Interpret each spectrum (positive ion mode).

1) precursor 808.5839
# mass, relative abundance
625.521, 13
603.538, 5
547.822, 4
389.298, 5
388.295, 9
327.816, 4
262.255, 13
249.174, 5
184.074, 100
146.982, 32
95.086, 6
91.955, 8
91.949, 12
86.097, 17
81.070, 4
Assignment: The ion is C44H84NNaO8P+. Class: Glycerophospholipids. Another ion of the same compound would help confirm this. RT = 922 s Collision energy 27.5.
Peak assignments: 81.070 C6H9+; 86.097 C5H12N+; 95.086 C7H11+; 146.982 C2H5NaO4P+; 262.255 C18H32N+; 388.295 C19H44NNaO3P+

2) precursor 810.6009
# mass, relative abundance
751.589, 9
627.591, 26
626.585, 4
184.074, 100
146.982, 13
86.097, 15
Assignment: Ion C46H85NO8P+, likely [M+H]+ of C46H84NO8P; structure open. Class: Glycerophospholipids. RT = 928 s Collision energy 27.5.
Peak assignments: 86.097 C5H12N+; 184.074 C5H15NO4P+; 627.591 C39H79O5+

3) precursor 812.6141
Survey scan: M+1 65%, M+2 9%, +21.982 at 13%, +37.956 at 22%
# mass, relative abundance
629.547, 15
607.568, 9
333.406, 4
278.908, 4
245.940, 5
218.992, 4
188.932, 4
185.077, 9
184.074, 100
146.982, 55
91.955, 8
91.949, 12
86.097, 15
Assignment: Ion C46H87NO8P+, likely [M+H]+ of C46H86NO8P; structure open. Class: Glycerophospholipids. RT = 928 s Collision energy 27.5.
Peak assignments: 86.097 C5H12N+; 184.074 C5H15NO4P+; 607.568 C39H75O4+

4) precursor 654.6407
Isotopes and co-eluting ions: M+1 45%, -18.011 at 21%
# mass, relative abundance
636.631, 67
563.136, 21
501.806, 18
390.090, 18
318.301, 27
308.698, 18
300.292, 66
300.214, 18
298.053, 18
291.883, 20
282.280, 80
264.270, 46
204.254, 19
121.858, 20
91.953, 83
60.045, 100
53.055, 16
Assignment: Ion C41H84NO4+, likely [M+H]+ of C41H83NO4; structure open. Class: Sphingolipids. RT = 931 s Collision energy 27.5.
Peak assignments: 60.045 C2H6NO+; 264.270 C18H34N+; 282.280 C18H36NO+; 300.292 C18H38NO2+; 318.301 C18H40NO3+; 636.631 C41H82NO3+ (H2O lost)

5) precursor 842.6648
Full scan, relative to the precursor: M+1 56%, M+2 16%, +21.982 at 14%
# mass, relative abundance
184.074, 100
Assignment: Ion C48H93NO8P+, likely [M+H]+ of C48H92NO8P; structure open. Class: Glycerophospholipids. RT = 945 s Collision energy 27.5.
Peak assignments: 184.074 C5H15NO4P+

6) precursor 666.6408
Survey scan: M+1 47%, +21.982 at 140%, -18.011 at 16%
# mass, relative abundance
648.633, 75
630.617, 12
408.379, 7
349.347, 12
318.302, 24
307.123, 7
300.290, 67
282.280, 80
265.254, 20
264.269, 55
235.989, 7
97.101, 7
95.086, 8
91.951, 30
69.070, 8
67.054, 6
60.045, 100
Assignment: Ion C42H84NO4+, likely [M+H]+ of C42H83NO4; structure open. Class: Sphingolipids. RT = 945 s Collision energy 27.5.
Peak assignments: 60.045 C2H6NO+; 67.054 C5H7+; 69.070 C5H9+; 95.086 C7H11+; 97.101 C7H13+; 264.269 C18H34N+; 265.254 C18H33O+; 282.280 C18H36NO+; 300.290 C18H38NO2+; 318.302 C18H40NO3+; 349.347 C24H45O+; 630.617 C42H80NO2+ (2 H2O lost); 648.633 C42H82NO3+ (H2O lost)

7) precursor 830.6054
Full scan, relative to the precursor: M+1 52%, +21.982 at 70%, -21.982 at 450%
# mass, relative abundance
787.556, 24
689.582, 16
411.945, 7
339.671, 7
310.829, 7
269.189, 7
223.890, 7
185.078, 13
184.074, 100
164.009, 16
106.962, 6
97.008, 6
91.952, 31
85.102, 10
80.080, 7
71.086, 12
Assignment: Formula only (level 4): ion C49H85NO7P+; adduct uncertain. RT = 945 s Collision energy 27.5.
Peak assignments: 71.086 C5H11+; 85.102 C6H13+; 184.074 C5H15NO4P+; 269.189 C12H30O4P+; 787.556 C46H78NO7P+•

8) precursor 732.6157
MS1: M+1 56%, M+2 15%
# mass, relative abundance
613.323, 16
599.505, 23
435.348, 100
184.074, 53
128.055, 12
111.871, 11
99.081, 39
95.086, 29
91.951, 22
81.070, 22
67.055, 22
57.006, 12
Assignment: Lipid: TG 42:4 (C45H78O6, [M+NH4]+). RT = 953 s Collision energy 27.5.
Peak assignments: 67.055 C5H7+; 81.070 C6H9+; 95.086 C7H11+; 99.081 C6H11O+; 435.348 C27H47O4+; 599.505 C39H67O4+

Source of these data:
Organism or sample type: Mus musculus
Instrument: Thermo Q Exactive Orbitrap
Study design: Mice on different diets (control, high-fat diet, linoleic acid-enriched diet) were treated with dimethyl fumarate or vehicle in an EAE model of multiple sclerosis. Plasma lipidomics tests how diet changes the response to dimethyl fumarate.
This injection: material: blood plasma; medium: high-fat diet; treatment: vehicle; diet: HFD; sample source: Plasma
Project: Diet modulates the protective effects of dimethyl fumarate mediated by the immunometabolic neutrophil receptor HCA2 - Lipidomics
